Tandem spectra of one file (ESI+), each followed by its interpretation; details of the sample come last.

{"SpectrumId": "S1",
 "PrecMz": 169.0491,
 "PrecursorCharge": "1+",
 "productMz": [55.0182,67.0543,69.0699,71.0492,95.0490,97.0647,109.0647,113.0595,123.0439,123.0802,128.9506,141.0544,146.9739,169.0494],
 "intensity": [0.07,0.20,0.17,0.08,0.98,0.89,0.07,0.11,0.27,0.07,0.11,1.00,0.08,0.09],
 "annotation": ["C3H3O+","C5H7+","C5H9+ (C3O4 lost)","C4H7O+ (C4H2O3 lost)","C6H7O+ (C2H2O3 lost)","C6H9O+ (C2O3 lost)","","C6H9O2+ (C2O2 lost)","C7H7O2+ (CH2O2 lost)","","","C7H9O3+ (CO lost)","","precursor"]}
Call: The ion is C8H9O4+. Estimated probability 0.99. Eluted at 145 s.

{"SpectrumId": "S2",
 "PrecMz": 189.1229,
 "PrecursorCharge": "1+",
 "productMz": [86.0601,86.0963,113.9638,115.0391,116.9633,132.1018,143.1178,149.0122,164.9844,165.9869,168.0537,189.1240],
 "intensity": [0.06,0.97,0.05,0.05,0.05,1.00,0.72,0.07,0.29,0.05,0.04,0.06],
 "annotation": ["C4H8NO+","C5H12N+","","C5H7O3+ (C3H10N2 lost)","","C6H14NO2+ (C2H3NO lost)","C7H15N2O+ (CH2O2 lost)","","","","","precursor"]}
Call: Likely formula C8H16N2O3 ([M+H]+, ion C8H17N2O3+). Estimated probability 0.93. Eluted at 146 s.
Ranked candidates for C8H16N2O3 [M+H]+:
  Gly-Ile, CCC(C)C(NC(=O)CN)C(=O)O (15%)
  Gly-Leu, CC(C)CC(NC(=O)CN)C(=O)O (12%)
  none of these (73%)

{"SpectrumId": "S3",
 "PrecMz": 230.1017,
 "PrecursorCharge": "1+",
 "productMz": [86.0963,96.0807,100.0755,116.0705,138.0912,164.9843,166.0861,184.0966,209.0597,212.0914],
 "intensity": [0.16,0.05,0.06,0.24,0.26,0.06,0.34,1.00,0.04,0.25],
 "annotation": ["C5H12N+","C6H10N+","C5H10NO+","C5H10NO2+","C8H12NO+ (C2H4O4 lost)","","C9H12NO2+ (CH2O2 + H2O lost)","C9H14NO3+ (CH2O2 lost)","","C10H14NO4+ (H2O lost)"]}
Call: Likely formula C10H15NO5 ([M+H]+, ion C10H16NO5+). Class: Carboxylic acids and derivatives. Estimated probability 0.94. Eluted at 151 s.

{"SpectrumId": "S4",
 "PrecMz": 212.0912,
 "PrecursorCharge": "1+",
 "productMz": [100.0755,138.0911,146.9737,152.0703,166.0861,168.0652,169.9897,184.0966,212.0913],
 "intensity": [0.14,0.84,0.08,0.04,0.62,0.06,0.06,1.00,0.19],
 "annotation": ["C5H10NO+","C8H12NO+ (C2H2O3 lost)","","C8H10NO2+ (C2H4O2 lost)","C9H12NO2+ (CH2O2 lost)","C8H10NO3+ (C2H4O lost)","","C9H14NO3+ (CO lost)","precursor"]}
Call: The ion is C10H14NO4+. Estimated probability 1.00. Eluted at 151 s.

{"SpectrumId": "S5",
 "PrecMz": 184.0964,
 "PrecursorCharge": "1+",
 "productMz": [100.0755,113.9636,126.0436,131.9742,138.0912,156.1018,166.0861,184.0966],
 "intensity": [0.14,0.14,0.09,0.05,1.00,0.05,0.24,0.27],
 "annotation": ["C5H10NO+ (C4H4O2 lost)","","","","C8H12NO+ (CH2O2 lost)","C8H14NO2+ (CO lost)","C9H12NO2+ (H2O lost)","precursor"]}
Call: The ion is C9H14NO3+. Estimated probability 0.99. Eluted at 151 s.

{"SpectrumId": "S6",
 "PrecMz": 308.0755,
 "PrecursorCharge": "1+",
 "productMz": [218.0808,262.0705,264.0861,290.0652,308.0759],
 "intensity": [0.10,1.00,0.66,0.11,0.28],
 "annotation": ["C12H12NO3+ (C2H2O4 lost)","C13H12NO5+ (CH2O2 lost)","C13H14NO5+ (CO2 lost)","C14H12NO6+ (H2O lost)","precursor"]}
Call: Likely formula C14H13NO7 ([M+H]+, ion C14H14NO7+). Estimated probability 0.89. Eluted at 152 s.
Ranked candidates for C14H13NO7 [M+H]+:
  CCC1(O)C(=O)OCc2c1cc1n(c2=O)CC(C(=O)O)=C1O (10%)
  none of these (90%)

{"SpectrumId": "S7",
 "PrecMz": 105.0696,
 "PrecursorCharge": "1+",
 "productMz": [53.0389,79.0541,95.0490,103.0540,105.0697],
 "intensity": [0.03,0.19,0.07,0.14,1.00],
 "annotation": ["C4H5+ (C4H4 lost)","C6H7+ (C2H2 lost)","","","precursor"]}
Call: The ion is C8H9+. Estimated probability 1.00. Eluted at 152 s.

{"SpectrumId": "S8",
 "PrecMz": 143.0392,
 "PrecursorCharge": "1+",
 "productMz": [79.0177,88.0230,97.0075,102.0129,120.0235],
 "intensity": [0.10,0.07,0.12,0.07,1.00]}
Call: Unassigned. Eluted at 154 s.

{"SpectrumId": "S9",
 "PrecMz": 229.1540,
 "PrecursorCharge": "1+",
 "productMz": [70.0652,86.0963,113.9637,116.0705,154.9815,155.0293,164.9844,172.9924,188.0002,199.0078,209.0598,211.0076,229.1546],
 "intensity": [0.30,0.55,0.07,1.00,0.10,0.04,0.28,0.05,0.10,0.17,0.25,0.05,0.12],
 "annotation": ["C4H8N+","C5H12N+","","C5H10NO2+","","","","","","","","","precursor"]}
Call: Likely formula C11H20N2O3 ([M+H]+, ion C11H21N2O3+). Class: Carboxylic acids and derivatives. Estimated probability 0.99. Eluted at 155 s.
Ranked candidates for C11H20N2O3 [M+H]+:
  Leucylproline, CC(C)CC(N)C(=O)N1CCCC1C(=O)O (18%)
  H-Ile-Pro-OH, CCC(C)C(N)C(=O)N1CCCC1C(=O)O (12%)
  none of these (70%)

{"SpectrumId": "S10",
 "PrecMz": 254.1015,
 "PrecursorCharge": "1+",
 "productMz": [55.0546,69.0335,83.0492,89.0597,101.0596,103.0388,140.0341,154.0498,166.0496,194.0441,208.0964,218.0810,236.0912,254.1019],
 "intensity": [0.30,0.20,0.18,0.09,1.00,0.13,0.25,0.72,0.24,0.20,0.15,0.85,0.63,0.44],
 "annotation": ["C4H7+","C4H5O+","C5H7O+","C4H9O2+","C5H9O2+","C4H7O3+","C6H6NO3+","C7H8NO3+","C8H8NO3+ (C4H8O2 lost)","C9H8NO4+ (C3H8O lost)","C11H14NO3+ (CH2O2 lost)","C12H12NO3+ (2 H2O lost)","C12H14NO4+ (H2O lost)","precursor"]}
Call: Likely formula C12H15NO5 ([M+H]+, ion C12H16NO5+). Estimated probability 0.95. Eluted at 158 s.

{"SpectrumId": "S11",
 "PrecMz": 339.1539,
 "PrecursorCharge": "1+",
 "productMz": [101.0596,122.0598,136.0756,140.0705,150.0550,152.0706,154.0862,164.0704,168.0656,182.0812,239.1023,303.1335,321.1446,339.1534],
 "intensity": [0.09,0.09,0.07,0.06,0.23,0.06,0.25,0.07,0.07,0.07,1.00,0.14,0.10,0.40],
 "annotation": ["C5H9O2+","C7H8NO+","C8H10NO+","C7H10NO2+","C8H8NO2+","C8H10NO2+","C8H12NO2+","C9H10NO2+","C8H10NO3+","C9H12NO3+","C11H15N2O4+","C16H19N2O4+ (2 H2O lost)","C16H21N2O5+ (H2O lost)","precursor"]}
Call: The ion is C16H23N2O6+. Estimated probability 0.95. Eluted at 160 s.

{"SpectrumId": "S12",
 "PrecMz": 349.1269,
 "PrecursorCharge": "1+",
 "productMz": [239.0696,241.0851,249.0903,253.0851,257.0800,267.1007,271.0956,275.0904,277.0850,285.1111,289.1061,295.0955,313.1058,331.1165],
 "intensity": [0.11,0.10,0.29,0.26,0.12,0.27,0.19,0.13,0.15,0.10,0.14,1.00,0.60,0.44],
 "annotation": ["C15H11O3+","C15H13O3+","C17H13O2+","C16H13O3+ (C2H8O4 lost)","C15H13O4+ (C3H8O3 lost)","C17H15O3+ (CH6O4 lost)","C16H15O4+ (C2H6O3 lost)","C15H15O5+ (C3H6O2 lost)","C18H13O3+ (H8O4 lost)","C17H17O4+ (CH2O2 + H2O lost)","C16H17O5+ (C2H4O2 lost)","C18H15O4+ (3 H2O lost)","C18H17O5+ (2 H2O lost)","C18H19O6+ (H2O lost)"]}
Call: The ion is C18H21O7+. Estimated probability 1.00. Eluted at 163 s.

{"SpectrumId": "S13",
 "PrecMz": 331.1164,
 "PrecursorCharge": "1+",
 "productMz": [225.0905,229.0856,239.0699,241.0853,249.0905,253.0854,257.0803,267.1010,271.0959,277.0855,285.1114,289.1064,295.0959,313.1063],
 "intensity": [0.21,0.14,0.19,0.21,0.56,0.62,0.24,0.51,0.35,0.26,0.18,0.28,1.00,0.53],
 "annotation": ["C15H13O2+","C14H13O3+","C15H11O3+ (C3H8O3 lost)","C15H13O3+ (C3H6O3 lost)","C17H13O2+ (CH6O4 lost)","C16H13O3+ (C2H6O3 lost)","C15H13O4+ (C3H6O2 lost)","C17H15O3+ (CH2O2 + H2O lost)","C16H15O4+ (C2H4O2 lost)","C18H13O3+ (3 H2O lost)","C17H17O4+ (CH2O2 lost)","C16H17O5+ (C2H2O lost)","C18H15O4+ (2 H2O lost)","C18H17O5+ (H2O lost)"]}
Call: The ion is C18H19O6+. Estimated probability 1.00. Eluted at 163 s.

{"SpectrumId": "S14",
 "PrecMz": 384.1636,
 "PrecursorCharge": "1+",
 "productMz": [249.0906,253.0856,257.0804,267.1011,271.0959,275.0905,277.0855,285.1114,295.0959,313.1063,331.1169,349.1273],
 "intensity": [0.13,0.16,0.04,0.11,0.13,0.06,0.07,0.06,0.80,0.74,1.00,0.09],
 "annotation": ["C17H13O2+","C16H13O3+","C15H13O4+","C17H15O3+","C16H15O4+","C15H15O5+","","C17H17O4+ (CH9NO4 lost)","C18H15O4+ (H11NO4 lost)","C18H17O5+ (H9NO3 lost)","C18H19O6+ (2 H2O + NH3 lost)","C18H21O7+ (H2O + NH3 lost)"]}
Call: Likely formula C18H22O8 ([M+NH4]+, ion C18H26NO8+). Estimated probability 0.98. Eluted at 163 s.
Ranked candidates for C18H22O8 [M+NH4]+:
  3-[2,3,4-tris(2-carboxyethyl)phenyl]propanoic acid, O=C(O)CCc1ccc(CCC(=O)O)c(CCC(=O)O)c1CCC(=O)O (7%)
  OCc1c(-c2c(CO)c(CO)c(CO)c(CO)c2CO)ccc(O)c1O (4%)
  none of these (89%)

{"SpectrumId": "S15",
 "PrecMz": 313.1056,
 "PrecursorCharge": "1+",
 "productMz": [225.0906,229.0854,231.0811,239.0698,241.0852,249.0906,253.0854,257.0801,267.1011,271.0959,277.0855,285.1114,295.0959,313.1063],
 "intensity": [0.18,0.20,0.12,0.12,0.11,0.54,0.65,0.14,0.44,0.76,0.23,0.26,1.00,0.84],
 "annotation": ["C15H13O2+ (C3H4O3 lost)","C14H13O3+ (C4H4O2 lost)","C17H11O+ (CH6O4 lost)","C15H11O3+ (C3H6O2 lost)","C15H13O3+ (C3H4O2 lost)","C17H13O2+ (CH2O2 + H2O lost)","C16H13O3+ (C2H4O2 lost)","C15H13O4+ (C3H4O lost)","C17H15O3+ (CH2O2 lost)","C16H15O4+ (C2H2O lost)","C18H13O3+ (2 H2O lost)","C17H17O4+ (CO lost)","C18H15O4+ (H2O lost)","precursor"]}
Call: The ion is C18H17O5+. Estimated probability 1.00. Eluted at 163 s.

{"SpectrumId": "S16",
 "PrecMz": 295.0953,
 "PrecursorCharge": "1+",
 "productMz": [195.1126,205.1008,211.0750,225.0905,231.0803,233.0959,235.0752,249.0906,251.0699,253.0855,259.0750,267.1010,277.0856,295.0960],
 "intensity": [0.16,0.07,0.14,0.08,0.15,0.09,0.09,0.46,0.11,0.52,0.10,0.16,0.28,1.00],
 "annotation": ["","C16H13+ (C2H2O4 lost)","C14H11O2+ (C4H4O2 lost)","C15H13O2+ (C3H2O2 lost)","C17H11O+ (CH2O2 + H2O lost)","C17H13O+ (CH2O3 lost)","C16H11O2+ (C2H4O2 lost)","C17H13O2+ (CH2O2 lost)","C16H11O3+ (C2H4O lost)","C16H13O3+ (C2H2O lost)","C18H11O2+ (2 H2O lost)","C17H15O3+ (CO lost)","C18H13O3+ (H2O lost)","precursor"]}
Call: The ion is C18H15O4+. Estimated probability 1.00. Eluted at 164 s.

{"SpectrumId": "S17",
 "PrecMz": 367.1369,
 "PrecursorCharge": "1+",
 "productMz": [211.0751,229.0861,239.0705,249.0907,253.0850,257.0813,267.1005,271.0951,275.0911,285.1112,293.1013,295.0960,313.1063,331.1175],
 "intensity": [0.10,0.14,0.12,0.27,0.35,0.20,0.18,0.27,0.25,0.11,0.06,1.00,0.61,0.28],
 "annotation": ["","C14H13O3+","C15H11O3+","C17H13O2+","C16H13O3+","C15H13O4+","C17H15O3+","","C15H15O5+ (C3H8O3 lost)","C17H17O4+ (CH6O4 lost)","C15H17O6+ (C3H6O2 lost)","C18H15O4+ (H8O4 lost)","C18H17O5+ (3 H2O lost)","C18H19O6+ (2 H2O lost)"]}
Call: Likely formula C18H22O8 ([M+H]+, ion C18H23O8+). Estimated probability 0.98. Eluted at 164 s.
Ranked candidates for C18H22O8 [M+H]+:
  3-[2,3,4-tris(2-carboxyethyl)phenyl]propanoic acid, O=C(O)CCc1ccc(CCC(=O)O)c(CCC(=O)O)c1CCC(=O)O (6%)
  OCc1c(-c2c(CO)c(CO)c(CO)c(CO)c2CO)ccc(O)c1O (4%)
  none of these (90%)

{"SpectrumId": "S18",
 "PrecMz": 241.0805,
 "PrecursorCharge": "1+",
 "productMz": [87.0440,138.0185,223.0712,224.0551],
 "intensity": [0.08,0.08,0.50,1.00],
 "annotation": ["C4H7O2+","C6H4NO3+","C10H11N2O4+ (H2O lost)","C10H10NO5+ (NH3 lost)"]}
Call: Likely formula C10H12N2O5 ([M+H]+, ion C10H13N2O5+). Estimated probability 0.88. Eluted at 165 s.

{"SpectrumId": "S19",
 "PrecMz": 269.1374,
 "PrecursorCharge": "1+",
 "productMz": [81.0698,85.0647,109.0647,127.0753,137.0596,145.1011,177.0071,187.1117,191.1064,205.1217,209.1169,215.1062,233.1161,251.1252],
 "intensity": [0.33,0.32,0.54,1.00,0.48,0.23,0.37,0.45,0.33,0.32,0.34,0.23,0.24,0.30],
 "annotation": ["C6H9+","C5H9O+","C7H9O+","C7H11O2+","C8H9O2+","C11H13+","","C13H15O+ (CH6O4 lost)","C12H15O2+ (C2H6O3 lost)","C13H17O2+ (CH2O2 + H2O lost)","C12H17O3+ (C2H4O2 lost)","C14H15O2+ (3 H2O lost)","C14H17O3+ (2 H2O lost)",""]}
Call: The ion is C14H21O5+. Estimated probability 0.99. Eluted at 167 s.

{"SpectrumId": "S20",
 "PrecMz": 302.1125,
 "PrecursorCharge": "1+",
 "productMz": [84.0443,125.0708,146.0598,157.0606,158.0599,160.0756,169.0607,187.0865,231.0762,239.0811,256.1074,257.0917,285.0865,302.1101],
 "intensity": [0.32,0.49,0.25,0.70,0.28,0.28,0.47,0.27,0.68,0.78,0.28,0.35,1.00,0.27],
 "annotation": ["C4H6NO+","C6H9N2O+","C9H8NO+","C6H9N2O3+","C10H8NO+","C10H10NO+","C7H9N2O3+","C11H11N2O+","C12H11N2O3+ (C3H5NO lost)","C14H11N2O2+ (CH5NO2 lost)","C14H14N3O2+ (CH2O2 lost)","C14H13N2O3+ (CH3NO lost)","C15H13N2O4+ (NH3 lost)","precursor"]}
Call: The ion is C15H16N3O4+. Estimated probability 0.99. Eluted at 170 s.

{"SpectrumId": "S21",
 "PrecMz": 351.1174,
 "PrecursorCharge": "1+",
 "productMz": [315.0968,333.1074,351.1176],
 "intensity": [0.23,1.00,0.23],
 "annotation": ["C16H15N2O5+ (2 H2O lost)","C16H17N2O6+ (H2O lost)","precursor"]}
Call: The ion is C16H19N2O7+. Estimated probability 0.99. Eluted at 170 s.

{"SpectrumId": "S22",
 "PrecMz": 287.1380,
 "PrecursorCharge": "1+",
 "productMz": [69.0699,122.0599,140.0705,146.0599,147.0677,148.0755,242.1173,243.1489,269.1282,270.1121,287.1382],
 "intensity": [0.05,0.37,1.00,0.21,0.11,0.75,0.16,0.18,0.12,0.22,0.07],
 "annotation": ["C5H9+","C7H8NO+","C7H10NO2+","C9H8NO+","C9H9NO+•","C9H10NO+","C15H16NO2+ (CH3NO lost)","C15H19N2O+ (CO2 lost)","C16H17N2O2+ (H2O lost)","C16H16NO3+ (NH3 lost)","precursor"]}
Call: The ion is C16H19N2O3+. Estimated probability 0.99. Eluted at 171 s.

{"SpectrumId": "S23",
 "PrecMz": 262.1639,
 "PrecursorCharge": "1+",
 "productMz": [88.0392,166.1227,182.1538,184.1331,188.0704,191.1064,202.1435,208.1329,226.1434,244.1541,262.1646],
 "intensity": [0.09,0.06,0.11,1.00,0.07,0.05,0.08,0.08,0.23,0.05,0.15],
 "annotation": ["C3H6NO2+","C10H16NO+ (C2H8O4 lost)","C11H20NO+ (CH4O4 lost)","C10H18NO2+ (C2H6O3 lost)","","C12H15O2+ (H9NO3 lost)","C10H20NO3+ (C2H4O2 lost)","C12H18NO2+ (3 H2O lost)","C12H20NO3+ (2 H2O lost)","C12H22NO4+ (H2O lost)","precursor"]}
Call: The ion is C12H24NO5+. Estimated probability 1.00. Eluted at 173 s.

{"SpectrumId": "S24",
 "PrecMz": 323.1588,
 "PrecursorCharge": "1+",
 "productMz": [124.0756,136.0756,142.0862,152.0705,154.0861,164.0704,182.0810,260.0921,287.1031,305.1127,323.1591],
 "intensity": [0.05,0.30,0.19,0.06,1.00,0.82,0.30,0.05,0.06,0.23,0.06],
 "annotation": ["C7H10NO+","C8H10NO+","C7H12NO2+","C8H10NO2+","C8H12NO2+","C9H10NO2+","C9H12NO3+","C14H14NO4+ (C2H9NO lost)","","","precursor"]}
Call: The ion is C16H23N2O5+. Estimated probability 0.95. Eluted at 174 s.

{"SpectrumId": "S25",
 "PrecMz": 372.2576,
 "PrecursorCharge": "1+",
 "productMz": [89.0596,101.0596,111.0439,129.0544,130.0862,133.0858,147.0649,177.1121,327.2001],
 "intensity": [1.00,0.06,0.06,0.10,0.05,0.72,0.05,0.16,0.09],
 "annotation": ["C4H9O2+","C5H9O2+","C6H7O2+","C6H9O3+","","C6H13O3+","C6H11O4+","C8H17O4+","C14H31O8+ (C2H7N lost)"]}
Call: Likely formula C16H34O8 ([M+NH4]+, ion C16H38NO8+). Estimated probability 0.96. Eluted at 174 s.
Ranked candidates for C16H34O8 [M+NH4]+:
  CCOCCOCCOCCOCCOCCOCCOCCO (30%)
  none of these (70%)

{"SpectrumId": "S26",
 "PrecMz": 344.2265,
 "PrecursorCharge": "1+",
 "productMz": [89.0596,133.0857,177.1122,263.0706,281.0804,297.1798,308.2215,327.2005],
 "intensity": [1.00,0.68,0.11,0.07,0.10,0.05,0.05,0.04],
 "annotation": ["C4H9O2+ (piece *CCOCCO)","C6H13O3+ (piece *CCOCCOCCO)","C8H17O4+ (piece *CCOCCOCCOCCO)","","","","","C14H31O8+ (NH3 lost)"]}
Call: [M+NH4]+ of C14H30O8: heptaethylene glycol, OCCOCCOCCOCCOCCOCCOCCO. Class: Organooxygen compounds. Estimated probability 0.92. Eluted at 175 s.
Ranked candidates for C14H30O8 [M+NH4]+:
  heptaethylene glycol, OCCOCCOCCOCCOCCOCCOCCO (92%)
  none of these (8%)

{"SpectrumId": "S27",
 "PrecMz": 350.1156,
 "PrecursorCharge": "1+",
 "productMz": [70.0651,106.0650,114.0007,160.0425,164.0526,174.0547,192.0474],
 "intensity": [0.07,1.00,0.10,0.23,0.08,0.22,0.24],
 "annotation": ["C4H8N+","C7H8N+ (piece *C(N)c1ccccc1)","C4H4NOS+","C6H10NO2S+","C9H10NS+","C10H8NO2+","C10H10NOS+"]}
Call: C16H19N3O4S, seen as [M+H]+. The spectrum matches Ampicillin, CC1(C)SC2C(N=C(O)C(N)c3ccccc3)C(=O)N2C1C(=O)O (MSI level 2). Eluted at 175 s.

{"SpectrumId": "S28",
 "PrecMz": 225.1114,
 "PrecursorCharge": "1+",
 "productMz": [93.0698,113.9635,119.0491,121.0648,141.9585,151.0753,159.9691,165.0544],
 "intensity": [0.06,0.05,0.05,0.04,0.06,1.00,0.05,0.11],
 "annotation": ["C7H9+","","C8H7O+","C8H9O+","","C9H11O2+ (C3H6O2 lost)","","C9H9O3+ (C3H8O lost)"]}
Call: Likely formula C12H16O4 ([M+H]+, ion C12H17O4+). Estimated probability 0.97. Eluted at 176 s.
Ranked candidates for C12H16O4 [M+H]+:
  2-(4-hydroxy-3-methoxyphenyl)ethyl propanoate, CCC(=O)OCCc1ccc(O)c(OC)c1 (39%)
  none of these (61%)

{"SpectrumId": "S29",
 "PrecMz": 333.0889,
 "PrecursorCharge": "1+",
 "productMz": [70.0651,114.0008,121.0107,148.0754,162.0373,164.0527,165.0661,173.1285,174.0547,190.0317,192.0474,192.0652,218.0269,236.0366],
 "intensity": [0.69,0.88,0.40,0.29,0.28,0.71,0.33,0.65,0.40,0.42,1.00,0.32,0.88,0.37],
 "annotation": ["C4H8N+","C4H4NOS+","C7H5S+","C9H10NO+","C9H8NS+","C9H10NS+","C8H9N2O2+","","C10H8NO2+","C10H8NOS+","C10H10NOS+","C10H10NO3+","C11H8NO2S+","C11H10NO3S+ (C5H7NO lost)"]}
Call: Likely formula C16H16N2O4S ([M+H]+, ion C16H17N2O4S+). Estimated probability 0.75. Eluted at 176 s.
Ranked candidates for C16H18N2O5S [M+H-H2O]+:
  CC1(C)SC2C(NC(=O)C(O)c3ccccc3)C(=O)N2C1C(=O)O (11%)
  none of these (89%)

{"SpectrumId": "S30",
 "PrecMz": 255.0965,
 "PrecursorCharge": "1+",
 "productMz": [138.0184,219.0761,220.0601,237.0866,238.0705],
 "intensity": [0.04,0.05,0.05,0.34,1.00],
 "annotation": ["C6H4NO3+","C11H11N2O3+ (2 H2O lost)","C11H10NO4+ (H2O + NH3 lost)","C11H13N2O4+ (H2O lost)","C11H12NO5+ (NH3 lost)"]}
Call: The ion is C11H15N2O5+. Estimated probability 1.00. Eluted at 177 s.

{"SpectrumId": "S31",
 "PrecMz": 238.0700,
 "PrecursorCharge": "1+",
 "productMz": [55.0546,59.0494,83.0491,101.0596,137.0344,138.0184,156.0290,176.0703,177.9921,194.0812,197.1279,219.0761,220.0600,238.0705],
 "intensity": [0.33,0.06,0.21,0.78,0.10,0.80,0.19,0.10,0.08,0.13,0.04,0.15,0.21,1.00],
 "annotation": ["C4H7+","C3H7O+","C5H7O+","C5H9O2+","","C6H4NO3+","C6H6NO4+ (C5H6O lost)","C10H10NO2+ (CH2O3 lost)","","C10H12NO3+ (CO2 lost)","","","C11H10NO4+ (H2O lost)","precursor"]}
Call: Best ion formula, uncertain: C11H12NO5+. Estimated probability 0.81. Eluted at 177 s.

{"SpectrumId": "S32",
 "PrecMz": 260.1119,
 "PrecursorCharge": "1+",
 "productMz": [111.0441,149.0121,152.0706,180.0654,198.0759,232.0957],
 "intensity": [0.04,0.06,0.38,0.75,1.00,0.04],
 "annotation": ["C6H7O2+","","C8H10NO2+","C9H10NO3+ (C2H8O3 lost)","C9H12NO4+ (C2H6O2 lost)",""]}
Call: Best ion formula, uncertain: C11H18NO6+. Estimated probability 0.81. Eluted at 179 s.

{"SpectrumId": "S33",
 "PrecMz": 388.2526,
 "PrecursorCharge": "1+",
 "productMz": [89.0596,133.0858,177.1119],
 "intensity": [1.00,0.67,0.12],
 "annotation": ["C4H9O2+ (piece *CCOCCO)","C6H13O3+ (piece *CCOCCOCCO)","C8H17O4+ (piece *CCOCCOCCOCCO)"]}
Call: [M+NH4]+ of C16H34O9: Octaethylene glycol, OCCOCCOCCOCCOCCOCCOCCOCCO. Estimated probability 0.91. Eluted at 181 s.
Ranked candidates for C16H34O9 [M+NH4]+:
  Octaethylene glycol, OCCOCCOCCOCCOCCOCCOCCOCCO (91%)
  none of these (9%)

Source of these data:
Organism: Ovis aries
Acquired on: Q Exactive
Material: feces
Extract: 50% methanol
Method: LC-MS/MS, Q Exactive, DDA
Data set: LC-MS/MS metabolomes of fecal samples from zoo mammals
